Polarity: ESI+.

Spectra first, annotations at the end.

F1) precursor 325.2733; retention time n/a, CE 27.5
81.0705,100% (C6H9+)
95.0859,81% (C7H11+)
69.0706,67% (C5H9+)
93.0703,52% (C7H9+)
109.1014,48% (C8H13+)
107.0858,46% (C8H11+)
67.0549,39% (C5H7+)
135.1168,35% (C10H15+)
79.0548,33% (C6H7+)
105.0702,32% (C8H9+)
121.1013,28% (C9H13+)
91.0547,25% (C7H7+)
119.0858,24% (C9H11+)
123.1170,24% (C9H15+)
147.1168,23% (C11H15+)
149.1324,22% (C11H17+)
55.0550,21% (C4H7+)
289.2519,20% (C20H33O+)
133.1012,19% (C10H13+)
85.0654,18% (C5H9O+)
145.1010,18% (C11H13+)
307.2625,17% (C20H35O2+)
133.0284,16%
83.0860,15% (C6H11+)
271.2422,14% (C20H31+)
307.0962,14%
161.1323,13% (C12H17+)
139.1115,13% (C9H15O+)
293.0807,12%
95.0495,11% (C6H7O+)
159.1169,11% (C12H15+)
97.1015,11% (C7H13+)
137.0596,11% (C8H9O2+)
325.2744,11% (C20H37O3+ precursor)
265.0865,10%
111.1170,10% (C8H15+)
F2) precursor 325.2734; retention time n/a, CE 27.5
81.0705,100% (C6H9+)
95.0859,82% (C7H11+)
133.0283,60%
93.0703,51% (C7H9+)
109.1015,50% (C8H13+)
69.0706,49% (C5H9+)
67.0549,39% (C5H7+)
121.1012,38% (C9H13+)
79.0548,36% (C6H7+)
307.0964,36%
107.0857,34% (C8H11+)
135.1167,31% (C10H15+)
91.0546,29% (C7H7+)
105.0703,28% (C8H9+)
201.0543,25%
123.1169,25% (C9H15+)
265.0852,24%
55.0550,24% (C4H7+)
289.2521,24% (C20H33O+)
149.1321,23% (C11H17+)
293.0804,22%
137.0596,21% (C8H9O2+)
292.0719,20%
119.0855,20% (C9H11+)
147.1163,19% (C11H15+)
233.0584,19%
83.0860,18% (C6H11+)
161.1329,17% (C12H17+)
133.1012,17% (C10H13+)
250.0628,17%
205.0650,16%
85.0652,16% (C5H9O+)
307.2608,15%
109.0650,15% (C7H9O+)
325.2742,15% (C20H37O3+ precursor)
145.1009,14% (C11H13+)
F3) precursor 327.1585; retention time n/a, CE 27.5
137.0596,100% (C8H9O2+)
98.9845,73%
163.0752,55% (C10H11O2+)
133.0647,36% (C9H9O+)
131.0491,24% (C9H7O+)
103.0545,20% (C8H7+)
151.0753,13% (C9H11O2+)
135.0804,12% (C9H11O+)
295.1328,10% (C19H19O3+)
174.9920,9%
105.0702,9% (C8H9+)
145.0646,8% (C10H9O+)
122.0364,7%
327.1590,7% (C20H23O4+ precursor)
91.0546,6% (C7H7+)
121.0649,5% (C8H9O+)
157.0648,4% (C11H9O+)
191.0332,4% (C10H7O4+)
79.0548,4%
263.1073,4%
81.0704,4%
107.0493,3%
175.0753,3%
F4) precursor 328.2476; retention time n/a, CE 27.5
189.1120,100% (C9H17O4+)
98.9845,79%
107.0859,76% (C8H11+)
97.1016,76% (C7H13+)
275.2001,58% (C18H27O2+)
125.0962,54% (C8H13O+)
55.0551,53% (C4H7+)
83.0861,36% (C6H11+)
79.0549,26% (C6H7+)
93.0702,15% (C7H9+)
67.0548,12% (C5H7+)
81.0702,12% (C6H9+)
133.1009,9% (C10H13+)
69.0705,8% (C5H9+)
91.0543,8% (C7H7+)
69.0341,7% (C4H5O+)
95.0856,7% (C7H11+)
299.0540,7%
257.1892,7% (C18H25O+)
105.0705,7% (C8H9+)
135.0799,6% (C9H11O+)
153.0913,6% (C9H13O2+)
147.1170,5% (C11H15+)
145.1009,5% (C11H13+)
55.0186,5% (C3H3O+)
174.9922,5%
117.0699,5% (C9H9+)
171.1015,4% (C9H15O3+)
119.0855,4% (C9H11+)
293.2109,4% (C18H29O3+)
85.0652,4% (C5H9O+)
239.0310,4%
83.0494,4%
131.0860,4%
143.1066,4%
318.9575,3%
F5) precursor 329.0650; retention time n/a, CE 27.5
329.0652,100% (C17H13O7+ precursor)
298.0468,36% (C16H10O6+•)
98.9845,32%
283.0235,31%
301.0702,21% (C16H13O6+)
313.0338,15% (C16H9O7+)
273.0755,12% (C15H13O5+)
245.0805,12% (C14H13O4+)
257.0442,8% (C14H9O5+)
255.0286,8%
285.0396,7% (C15H9O6+)
213.0544,6% (C13H9O3+)
270.0522,6% (C15H10O5+•)
269.0444,6% (C15H9O5+)
153.0179,5% (C7H5O4+)
229.0492,5% (C13H9O4+)
314.0415,5% (C16H10O7+•)
258.0520,5% (C14H10O5+•)
296.0312,4%
243.0291,4% (C13H7O5+)
241.0490,4% (C14H9O4+)
137.0234,3% (C7H5O3+)
271.0234,3%
286.0466,3%
201.0544,3% (C12H9O3+)
217.0849,3%
268.0363,2%
230.0564,2%
174.9924,2%
299.0516,2%
284.0277,2%
295.0233,2%
227.0334,2% (C13H7O4+)
162.0311,2%
187.0389,2% (C11H7O3+)
297.0393,2% (C16H9O6+)
F6) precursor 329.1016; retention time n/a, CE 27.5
329.1016,100% (C18H17O6+ precursor)
299.0547,19% (C16H11O6+)
295.0598,11% (C17H11O5+)
137.0233,10% (C7H5O3+)
296.0676,10% (C17H12O5+•)
267.0650,9% (C16H11O4+)
98.9846,8%
253.0493,8% (C15H9O4+)
314.0780,7% (C17H14O6+•)
283.0599,7% (C16H11O5+)
281.0442,6% (C16H9O5+)
239.0701,6% (C15H11O3+)
225.0544,4% (C14H9O3+)
271.0595,4% (C15H11O5+)
265.0499,4% (C16H9O4+)
255.0649,4% (C15H11O4+)
268.0727,4% (C16H12O4+•)
239.0335,3%
313.0709,3% (C17H13O6+)
229.0490,3% (C13H9O4+)
266.0573,3% (C16H10O4+•)
298.0833,3% (C17H14O5+•)
237.0551,3% (C15H9O3+)
267.0295,3%
285.0754,3% (C16H13O5+)
201.0539,2% (C12H9O3+)
297.0755,2% (C17H13O5+)
132.0572,2% (C9H8O+•)
243.0655,2% (C14H11O4+)
240.0779,2%
163.0387,2% (C9H7O3+)
197.0593,2% (C13H9O2+)
282.0522,2%
213.0541,1% (C13H9O3+)
228.0414,1%
178.0625,1%
F7) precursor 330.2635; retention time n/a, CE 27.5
189.1120,100% (C9H17O4+)
98.9845,85%
97.1016,58% (C7H13+)
125.0962,55% (C8H13O+)
277.2159,41% (C18H29O2+)
55.0550,38% (C4H7+)
83.0861,32% (C6H11+)
107.0858,18% (C8H11+)
67.0550,16% (C5H7+)
81.0705,14% (C6H9+)
79.0549,13% (C6H7+)
301.0337,8%
69.0706,7% (C5H9+)
93.0703,7% (C7H9+)
171.1015,6% (C9H15O3+)
295.2259,6% (C18H31O3+)
153.0185,5%
316.0566,5%
109.1014,5% (C8H13+)
135.0804,5% (C9H11O+)
176.9895,5%
69.0340,4% (C4H5O+)
91.0548,4% (C7H7+)
95.0859,4% (C7H11+)
55.0185,4%
105.0701,4%
153.0910,4%
143.1066,3%
83.0498,3%
F8) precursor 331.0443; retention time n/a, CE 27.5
303.0496,100% (C15H11O7+)
301.0340,33% (C15H9O7+)
215.0335,19% (C12H7O4+)
285.0394,17% (C15H9O6+)
153.0181,16% (C7H5O4+)
331.0437,16% (C16H11O8+ precursor)
316.0568,12%
243.0287,11% (C13H7O5+)
273.0391,9% (C14H9O6+)
275.0551,8% (C14H11O6+)
187.0389,7% (C11H7O3+)
231.0284,7% (C12H7O5+)
247.0597,7% (C13H11O5+)
191.0334,6% (C10H7O4+)
228.0408,6%
149.0233,6% (C8H5O3+)
299.0183,6%
253.0130,5%
209.0439,5%
223.0238,5% (C10H7O6+)
216.0413,5%
218.0206,5%
259.0594,5% (C14H11O5+)
164.0468,5%
203.0336,4% (C11H7O4+)
256.0364,4%
205.0490,4%
271.0242,4%
304.0522,4%
98.9863,4%
284.0312,3%
219.0281,3%
F9) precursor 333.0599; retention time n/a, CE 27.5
315.0495,100% (C16H11O7+)
255.0285,61%
244.0366,21% (C13H8O5+•)
300.0262,19% (C15H8O7+•)
287.0547,13% (C15H11O6+)
216.0416,10% (C12H8O4+•)
231.0652,10% (C13H11O4+)
227.0336,9% (C13H7O4+)
283.0231,7%
211.0386,6% (C13H7O3+)
272.0311,6%
259.0595,5% (C14H11O5+)
284.0313,4%
316.0528,4%
256.0326,3%
188.0464,3%
F10) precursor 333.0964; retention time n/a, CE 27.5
189.0544,100% (C11H9O3+)
204.0779,98% (C12H12O3+•)
241.0856,82% (C15H13O3+)
229.0857,33% (C14H13O3+)
297.0752,29% (C17H13O5+)
273.0751,29% (C15H13O5+)
287.0916,26% (C16H15O5+)
173.0594,23% (C11H9O2+)
269.0805,19% (C16H13O4+)
255.0647,18% (C15H11O4+)
213.0542,16% (C13H9O3+)
201.0907,14% (C13H13O2+)
213.0902,10% (C14H13O2+)
315.0893,9%
195.0802,9% (C14H11O+)
211.0756,7% (C14H11O2+)
226.0620,7%
69.8858,7%
160.0519,7%
183.0803,7% (C13H11O+)
185.0593,6% (C12H9O2+)
200.0471,6%
57.0342,6% (C3H5O+)
167.0853,6% (C13H11+)
243.0997,6%
98.9845,5%
161.0596,5% (C10H9O2+)
217.0857,5% (C13H13O3+)
143.0491,5% (C10H7O+)
242.0901,5%
241.0477,4%
115.0546,4% (C9H7+)
223.0756,4% (C15H11O2+)
123.0443,4%
203.0700,4%
181.0645,4%
F11) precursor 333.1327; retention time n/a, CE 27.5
167.0702,100% (C9H11O3+)
153.0545,66% (C8H9O3+)
181.0858,16% (C10H13O3+)
109.0651,12% (C7H9O+)
137.0596,12% (C8H9O2+)
333.1330,8% (C18H21O6+ precursor)
98.9845,8%
91.0547,7% (C7H7+)
125.0598,7% (C7H9O2+)
79.0548,6% (C6H7+)
155.0700,5% (C8H11O3+)
108.0572,5%
107.0857,4% (C8H11+)
179.0699,4% (C10H11O3+)
81.0706,4% (C6H9+)
139.0752,4% (C8H11O2+)
193.0860,4% (C11H13O3+)
153.0904,4% (C9H13O2+)
95.0496,4%
105.0701,4%
135.0437,4%
147.0436,4%
69.9209,4%
119.0492,3%
138.0312,3%
123.0442,3%
93.0702,3%
97.0652,3%
67.0548,3%
F12) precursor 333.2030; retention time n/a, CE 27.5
333.2032,100% (C18H30NaO4+ precursor)
315.1923,7% (C18H28NaO3+)
98.9845,5%
105.0701,3% (C8H9+)
79.0546,3% (C6H7+)
247.1309,3% (C13H20NaO3+)
119.0857,2% (C9H11+)
91.0547,2% (C7H7+)
93.0703,2% (C7H9+)
67.0549,2% (C5H7+)
81.0703,2% (C6H9+)
133.1015,2% (C10H13+)
95.0860,2% (C7H11+)
107.0857,2% (C8H11+)
58.0659,1%
145.1004,1% (C11H13+)
131.0858,1% (C10H11+)
242.2473,1%
55.0549,1% (C4H7+)
167.0707,1% (C9H11O3+)
69.0705,1% (C5H9+)
147.1170,1% (C11H15+)
173.1324,1% (C13H17+)
257.1247,1%
316.2284,1%
95.0493,1% (C6H7O+)
97.0648,1% (C6H9O+)
159.1164,1% (C12H15+)
275.1997,1% (C18H27O2+)
88.0761,1%
109.1017,1% (C8H13+)
176.9885,1%
258.8142,1%
277.3388,1%
72.9816,1%
99.8699,1%
F13) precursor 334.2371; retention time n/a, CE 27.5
334.2378,100% (C20H32NO3+ precursor)
81.0705,56% (C6H9+)
67.0550,55% (C5H7+)
105.0702,50% (C8H9+)
275.1996,48% (C18H27O2+)
79.0549,48% (C6H7+)
292.2264,45% (C18H30NO2+)
93.0704,42% (C7H9+)
91.0546,40% (C7H7+)
95.0858,37% (C7H11+)
119.0857,36% (C9H11+)
88.0762,32% (C4H10NO+)
242.2480,32%
107.0857,31% (C8H11+)
208.1335,28% (C12H18NO2+)
133.1012,27% (C10H13+)
55.0550,27% (C4H7+)
60.0452,24% (C2H6NO+)
69.0706,20% (C5H9+)
131.0856,18% (C10H11+)
109.1015,18% (C8H13+)
121.1009,18% (C9H13+)
70.0657,17% (C4H8N+)
97.0652,14% (C6H9O+)
117.0700,14% (C9H9+)
274.2168,14% (C18H28NO+)
145.1012,13% (C11H13+)
316.2259,12% (C20H30NO2+)
94.0656,11% (C6H8N+)
147.1169,11% (C11H15+)
132.1018,11% (C6H14NO2+)
154.1226,11% (C9H16NO+)
286.2739,10%
226.1438,10% (C12H20NO3+)
57.0342,10% (C3H5O+)
56.0501,10% (C3H6N+)
F14) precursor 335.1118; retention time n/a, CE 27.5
225.0907,100% (C15H13O2+)
201.0909,94% (C13H13O2+)
253.0858,63% (C16H13O3+)
123.0442,61% (C7H7O2+)
299.0912,48% (C17H15O5+)
271.0962,47% (C16H15O4+)
229.0856,42% (C14H13O3+)
281.0806,39% (C17H13O4+)
209.0961,33% (C15H13O+)
187.0752,30% (C12H11O2+)
211.0752,30% (C14H11O2+)
289.1063,22% (C16H17O5+)
237.0912,21% (C16H13O2+)
273.0755,20% (C15H13O5+)
254.0936,18% (C16H14O3+•)
179.0850,18% (C14H11+)
207.0804,18% (C15H11O+)
291.0864,17% (C15H15O6+)
317.1021,16% (C17H17O6+)
183.0806,16% (C13H11O+)
173.0593,13% (C11H9O2+)
197.0959,13% (C14H13O+)
335.1128,13% (C17H19O7+ precursor)
155.0851,13% (C12H11+)
199.0753,13% (C13H11O2+)
255.1017,11% (C16H15O3+)
197.0602,10% (C13H9O2+)
210.0675,10%
165.0699,10% (C13H9+)
194.0730,9%
227.0700,9% (C14H11O3+)
243.1019,9% (C15H15O3+)
181.1014,9% (C14H13+)
257.0807,8% (C15H13O4+)
235.0751,8% (C16H11O2+)
97.0653,8% (C6H9O+)
F15) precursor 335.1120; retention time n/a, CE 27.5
225.0907,100% (C15H13O2+)
201.0908,91% (C13H13O2+)
123.0441,69% (C7H7O2+)
97.0652,65% (C6H9O+)
253.0856,54% (C16H13O3+)
271.0961,51% (C16H15O4+)
299.0911,47% (C17H15O5+)
229.0857,38% (C14H13O3+)
209.0960,32% (C15H13O+)
281.0804,32% (C17H13O4+)
289.1064,29% (C16H17O5+)
187.0750,26% (C12H11O2+)
211.0751,24% (C14H11O2+)
317.1021,23% (C17H17O6+)
335.1130,22% (C17H19O7+ precursor)
237.0908,21% (C16H13O2+)
179.0853,20% (C14H11+)
254.0928,19% (C16H14O3+•)
273.0759,17% (C15H13O5+)
207.0806,16% (C15H11O+)
177.0544,16% (C10H9O3+)
183.0800,15% (C13H11O+)
155.0851,13% (C12H11+)
197.0962,13% (C14H13O+)
235.0753,11% (C16H11O2+)
165.0699,11% (C13H9+)
194.0720,10%
210.0676,10%
181.1006,10% (C14H13+)
255.1016,9% (C16H15O3+)
79.0549,9% (C6H7+)
153.0702,9% (C12H9+)
197.0595,9% (C13H9O2+)
187.0391,8% (C11H7O3+)
173.0600,8% (C11H9O2+)
145.0646,8% (C10H9O+)
F16) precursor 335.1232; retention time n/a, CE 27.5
317.1128,100% (C16H17N2O5+)
299.1024,21% (C16H15N2O4+)
271.1075,17% (C15H15N2O3+)
335.1232,15% (C16H19N2O6+ precursor)
257.0917,13% (C14H13N2O3+)
317.0664,13%
289.1193,8% (C15H17N2O4+)
55.0187,8% (C3H3O+)
229.0972,6% (C13H13N2O2+)
201.1036,5%
243.1140,5%
255.1125,5% (C15H15N2O2+)
228.1044,5%
227.1173,3%
F17) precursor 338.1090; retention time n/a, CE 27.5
176.0568,100% (C7H6N5O+)
194.0672,46% (C7H8N5O2+)
108.0559,25% (C5H6N3+)
176.0708,24% (C10H10NO2+)
106.0403,16% (C5H4N3+)
124.0506,12% (C5H6N3O+)
276.1089,10% (C12H14N5O3+)
97.0652,7% (C6H9O+)
81.0453,5% (C4H5N2+)
177.0645,5%
109.0286,3%
284.0775,3%
F18) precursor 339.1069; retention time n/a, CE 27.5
177.0544,100% (C10H9O3+)
145.0282,49% (C9H5O2+)
117.0336,19% (C8H5O+)
69.0342,10% (C4H5O+)
149.0595,7% (C9H9O2+)
89.0390,6% (C7H5+)
127.0389,4% (C6H7O3+)

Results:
F1 (325.2733): The ion is C20H37O3+.
F2 (325.2734): The ion is C20H37O3+.
F3 (327.1585): The ion is C20H23O4+.
Chance of each structure: Secoisolariciresinol, COc1cc(CC(CO)C(CO)Cc2ccc(O)c(OC)c2)ccc1O as [M+H-2H2O]+, p=0.30 | CC=Cc1cc(OC)c2c(c1)C(C)C(c1ccc(O)c(OC)c1)O2 as [M+H]+, p=0.05 | not listed, p=0.65
F4 (328.2476): The ion is C18H34NO4+.
F5 (329.0650): C17H13O7+; most likely C17H12O7 as [M+H]+. No structure assigned.
F6 (329.1016): C18H17O6+; most likely C18H16O6 as [M+H]+. No structure assigned.
Chance of each structure for C18H16O6 [M+H]+: COc1cc(C=C2Oc3cc(O)ccc3C2=O)cc(OC)c1OC, p=0.44 | COc1cc(C=C2Oc3cccc(O)c3C2=O)cc(OC)c1OC (in silico), p=0.06 | COc1cc(C=C2C(=O)Oc3cc(O)ccc32)cc(OC)c1OC, p=0.05 | not listed, p=0.45
F7 (330.2635): C18H36NO4+; most likely C18H32O4 as [M+NH4]+. No structure assigned.
F8 (331.0443): The ion is C16H11O8+.
F9 (333.0599): C16H13O8+; most likely C16H12O8 as [M+H]+. No structure assigned.
F10 (333.0964): C17H17O7+; most likely C17H16O7 as [M+H]+. No structure assigned.
Chance of each structure for C17H16O7 [M+H]+: CC(=O)CC1(O)Cc2cc3cc(O)cc(O)c3c(O)c2C(=O)C1O, p=0.21 | not listed, p=0.79
F11 (333.1327): The ion is C18H21O6+.
F12 (333.2030): C18H30NaO4+; most likely C18H30O4 as [M+Na]+. No structure assigned.
F13 (334.2371): The ion is C20H32NO3+.
F14 (335.1118): C17H19O7+; most likely C17H18O7 as [M+H]+. No structure assigned.
F15 (335.1120): C17H19O7+; most likely C17H18O7 as [M+H]+. No structure assigned.
F16 (335.1232): The ion is C16H19N2O6+.
F17 (338.1090): The ion is C13H16N5O6+.
F18 (339.1069): The ion is C16H19O8+.
